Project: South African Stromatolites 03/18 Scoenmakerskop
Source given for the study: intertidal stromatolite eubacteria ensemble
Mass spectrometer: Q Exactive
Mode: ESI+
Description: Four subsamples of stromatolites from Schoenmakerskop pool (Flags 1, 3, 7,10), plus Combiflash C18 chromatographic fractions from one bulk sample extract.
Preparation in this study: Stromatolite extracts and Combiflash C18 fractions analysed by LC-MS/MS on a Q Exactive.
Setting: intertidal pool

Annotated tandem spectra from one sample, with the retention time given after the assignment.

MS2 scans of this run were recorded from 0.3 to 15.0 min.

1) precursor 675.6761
[81.0701, 13] (C6H9+)
[83.0857, 21] (C6H11+)
[95.0856, 17] (C7H11+)
[97.1013, 22] (C7H13+)
[109.1013, 10] (C8H13+)
[111.1169, 12] (C8H15+)
[135.1169, 13] (C10H15+)
[303.3049, 19] (C22H39+)
[321.3156, 30] (C22H41O+)
[338.3421, 100] (C22H44NO+)
Which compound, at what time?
Composition C44H87N2O2+; not identified further. RT 9.1 min.

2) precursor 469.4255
[81.0701, 86] (C6H9+)
[83.0857, 54] (C6H11+)
[95.0856, 100] (C7H11+)
[97.1013, 65] (C7H13+)
[109.1013, 68] (C8H13+)
[123.1169, 38] (C9H15+)
[135.1169, 48] (C10H15+)
[149.1326, 34] (C11H17+)
[359.3672, 53] (C26H47+)
[377.3783, 33] (C26H49O+ (loss of C3H8O3))
Which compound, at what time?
[M+H]+ of MG 26:1, C29H56O4. RT 9.3 min.

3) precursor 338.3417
[81.0702, 23] (C6H9+)
[83.0857, 43] (C6H11+)
[95.0856, 28] (C7H11+)
[97.1012, 42] (C7H13+)
[109.1014, 22] (C8H13+)
[111.1170, 21] (C8H15+)
[135.1168, 22] (C10H15+)
[303.3046, 28] (C22H39+ (loss of H2O + NH3))
[321.3158, 36] (C22H41O+ (loss of NH3))
[338.3419, 100] (C22H44NO+ (precursor))
Identity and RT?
Ion C22H44NO+, likely [M+H]+ of C22H43NO; structure open. Class: Fatty Acyls. RT 9.3 min.

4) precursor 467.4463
[81.0701, 72] (C6H9+)
[83.0858, 39] (C6H11+)
[95.0857, 100] (C7H11+)
[97.1013, 41] (C7H13+)
[109.1014, 56] (C8H13+)
[123.1168, 33] (C9H15+)
[135.1170, 30] (C10H15+)
[149.1333, 21] (C11H17+)
[413.4146, 21] (C30H53+ (loss of 3 H2O))
[431.4243, 31] (C30H55O+ (loss of 2 H2O))
Which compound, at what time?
Ion C30H59O3+, likely [M+H]+ of C30H58O3; structure open. Class: Fatty Acyls. RT 10.1 min.

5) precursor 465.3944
[83.0858, 13] (C6H11+)
[85.1014, 13] (C6H13+)
[97.1011, 12] (C7H13+)
[111.1171, 14] (C8H15+)
[137.0599, 100] (C8H9O2+)
[137.0960, 11] (C9H13O+)
[151.0755, 48] (C9H11O2+)
[169.0861, 69] (C9H13O3+)
[403.3572, 8] (C27H47O2+ (loss of C2H6O2))
[429.3726, 26] (C29H49O2+ (loss of 2 H2O))
Which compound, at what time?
Composition C29H53O4+; not identified further. RT 9.3 min.
Ranked candidates for C29H52O4 [M+H]+: CC1=C(C)C(O)(C(C)O)C2(CCC(C)(CCCC(C)CCCC(C)CCCC(C)C)O2)C1=O (in silico): 0.07; CC1=C(C)C2(C(C)O)OC(C)(CCCC(C)CCCC(C)CCCC(C)C)CCC2(O)C1=O (in silico): 0.04; other: 0.89
